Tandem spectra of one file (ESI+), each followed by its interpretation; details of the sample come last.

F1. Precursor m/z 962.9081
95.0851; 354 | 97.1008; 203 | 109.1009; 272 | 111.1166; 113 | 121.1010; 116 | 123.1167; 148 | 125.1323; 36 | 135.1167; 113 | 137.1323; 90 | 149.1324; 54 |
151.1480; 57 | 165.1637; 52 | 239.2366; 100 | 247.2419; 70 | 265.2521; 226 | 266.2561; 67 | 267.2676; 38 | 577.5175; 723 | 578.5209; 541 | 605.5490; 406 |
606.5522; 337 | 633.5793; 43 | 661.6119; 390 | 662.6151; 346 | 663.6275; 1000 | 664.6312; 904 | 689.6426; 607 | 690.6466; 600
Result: [M+NH4]+ of TG 58:1, C61H116O6 (rule-based lipid annotation). Only the total of carbons and double bonds is known. Retention time: 1854 s.
Peak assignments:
95.0851 C7H11+
97.1008 C7H13+
109.1009 C8H13+
111.1166 C8H15+
121.1010 C9H13+
123.1167 C9H15+
135.1167 C10H15+
137.1323 C10H17+
149.1324 C11H17+
151.1480 C11H19+
165.1637 C12H21+
239.2366 C16H31O+
247.2419 C18H31+
265.2521 C18H33O+
577.5175 C37H69O4+
605.5490 C39H73O4+
633.5793 C41H77O4+
661.6119 C43H81O4+
663.6275 C43H83O4+
689.6426 C45H85O4+

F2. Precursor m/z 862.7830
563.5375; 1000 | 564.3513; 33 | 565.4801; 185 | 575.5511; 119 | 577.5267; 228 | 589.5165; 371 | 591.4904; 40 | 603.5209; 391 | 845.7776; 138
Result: Ion formula C54H104NO6+; adduct and structure open. Class: Glycerolipids. Retention time: 1662 s.
Peak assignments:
563.5375 C37H71O3+
565.4801 C35H65O5+
589.5165 C38H69O4+
603.5209 C38H69NO4+•

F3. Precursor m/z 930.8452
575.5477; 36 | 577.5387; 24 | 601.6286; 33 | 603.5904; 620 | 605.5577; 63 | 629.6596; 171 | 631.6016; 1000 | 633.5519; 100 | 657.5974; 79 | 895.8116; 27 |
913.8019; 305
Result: C59H112NO6+; most likely C59H108O6 as [M+NH4]+. No structure assigned. Retention time: 1710 s.
Peak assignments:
629.6596 C44H85O+
631.6016 C42H79O3+

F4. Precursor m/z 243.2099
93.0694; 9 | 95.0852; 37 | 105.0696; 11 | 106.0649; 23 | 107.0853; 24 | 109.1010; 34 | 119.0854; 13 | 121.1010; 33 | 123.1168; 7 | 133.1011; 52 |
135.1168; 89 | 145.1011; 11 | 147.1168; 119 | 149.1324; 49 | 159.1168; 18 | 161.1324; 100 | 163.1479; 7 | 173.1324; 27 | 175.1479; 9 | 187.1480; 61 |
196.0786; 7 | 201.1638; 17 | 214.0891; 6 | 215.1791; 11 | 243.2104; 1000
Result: Ion formula C18H27+; adduct and structure open. Retention time: 1743 s.
Peak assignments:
93.0694 C7H9+ (loss of C11H18)
95.0852 C7H11+ (loss of C11H16)
105.0696 C8H9+ (loss of C10H18)
107.0853 C8H11+ (loss of C10H16)
109.1010 C8H13+ (loss of C10H14)
119.0854 C9H11+ (loss of C9H16)
121.1010 C9H13+ (loss of C9H14)
123.1168 C9H15+ (loss of C9H12)
133.1011 C10H13+ (loss of C8H14)
135.1168 C10H15+ (loss of C8H12)
145.1011 C11H13+ (loss of C7H14)
147.1168 C11H15+ (loss of C7H12)
149.1324 C11H17+ (loss of C7H10)
159.1168 C12H15+ (loss of C6H12)
161.1324 C12H17+ (loss of C6H10)
163.1479 C12H19+ (loss of C6H8)
173.1324 C13H17+ (loss of C5H10)
175.1479 C13H19+ (loss of C5H8)
187.1480 C14H19+ (loss of C4H8)
201.1638 C15H21+ (loss of C3H6)
215.1791 C16H23+ (loss of C2H4)
243.2104 precursor

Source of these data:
Sample origin: Homo sapiens
Method: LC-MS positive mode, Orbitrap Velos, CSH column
Extract: modified Folch chloroform/methanol
Material: plasma
Data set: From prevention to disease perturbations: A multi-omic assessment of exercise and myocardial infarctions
